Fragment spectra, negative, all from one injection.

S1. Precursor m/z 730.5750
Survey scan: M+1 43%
267.2328 62 C17H31O2-
269.2488 5 C17H33O2-
281.2485 100 C18H33O2-
282.2519 6
295.2642 41 C19H35O2-
448.3203 5 C23H47NO5P-
466.3291 9 C23H49NO6P-
480.3462 5 C24H51NO6P-
730.5756 30 C41H81NO7P- precursor
ID: Ion formula C41H81NO7P-; adduct and structure open. Eluted at 17.0 min. Energy setting: 30.

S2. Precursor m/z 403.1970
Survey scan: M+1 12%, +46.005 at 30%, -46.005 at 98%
57.0346 26 C3H5O-
59.0137 100 C2H3O2-
69.9387 23
87.0089 29 C3H3O3-
97.0660 39 C6H9O-
99.0447 26 C5H7O2-
113.0616 29 C6H9O2-
130.1373 26
133.8298 24
318.3552 20
ID: Ion formula C19H31O9-; adduct and structure open. Eluted at 17.0 min. Energy setting: 30.

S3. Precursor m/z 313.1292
59.0138 100 C2H3O2-
65.0476 18
87.0085 28 C3H3O3-
91.0222 44
99.9999 18
253.9902 24
313.1269 20 C15H21O7- precursor
ID: Ion formula C15H21O7-; adduct and structure open. This ion alone may not settle the call. Eluted at 17.0 min. Energy setting: 30.

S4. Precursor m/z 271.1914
59.0138 79 C2H3O2-
62.0230 41
77.9055 38
81.1113 38
83.9338 43
87.0090 78 C3H3O3-
97.0656 41 C6H9O-
271.1927 100 C15H27O4- precursor
ID: Ion formula C15H27O4-; adduct and structure open. Eluted at 17.0 min. Energy setting: 30.

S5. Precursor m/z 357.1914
55.9564 33
59.0140 100 C2H3O2-
86.0539 31
87.0087 63 C3H3O3-
112.9840 39
ID: Ion formula C18H29O7-; adduct and structure open. Eluted at 17.0 min. Energy setting: 30.

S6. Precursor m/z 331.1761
59.0138 100 C2H3O2-
80.9371 9
87.0086 9 C3H3O3-
271.1196 15 C13H19O6-
331.1773 20 C16H27O7- precursor
ID: Ion formula C16H27O7-; adduct and structure open. Eluted at 17.0 min. Energy setting: 30.

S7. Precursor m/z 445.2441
57.0347 21 C3H5O-
59.0137 100 C2H3O2-
87.0083 25 C3H3O3-
166.1637 20
ID: Ion formula C22H37O9-; adduct and structure open. Eluted at 17.0 min. Energy setting: 30.

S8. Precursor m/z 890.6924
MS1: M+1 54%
101.0245 39 C4H5O3-
112.9164 18
113.0239 29 C5H5O3-
119.0351 58 C4H7O4-
179.0555 23 C6H11O6-
238.1810 15 C14H24NO2-
383.3565 25 C27H45N-•
438.3964 100 C27H52NO3-
668.6155 31
830.6702 71 C47H92NO10-
ID: Likely formula C47H93NO10 ([M+CH3COO]-, ion C49H96NO12-). Eluted at 17.0 min. Energy setting: 30.

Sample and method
Mass spectrometer: Thermo Orbitrap ID-X Tribrid
This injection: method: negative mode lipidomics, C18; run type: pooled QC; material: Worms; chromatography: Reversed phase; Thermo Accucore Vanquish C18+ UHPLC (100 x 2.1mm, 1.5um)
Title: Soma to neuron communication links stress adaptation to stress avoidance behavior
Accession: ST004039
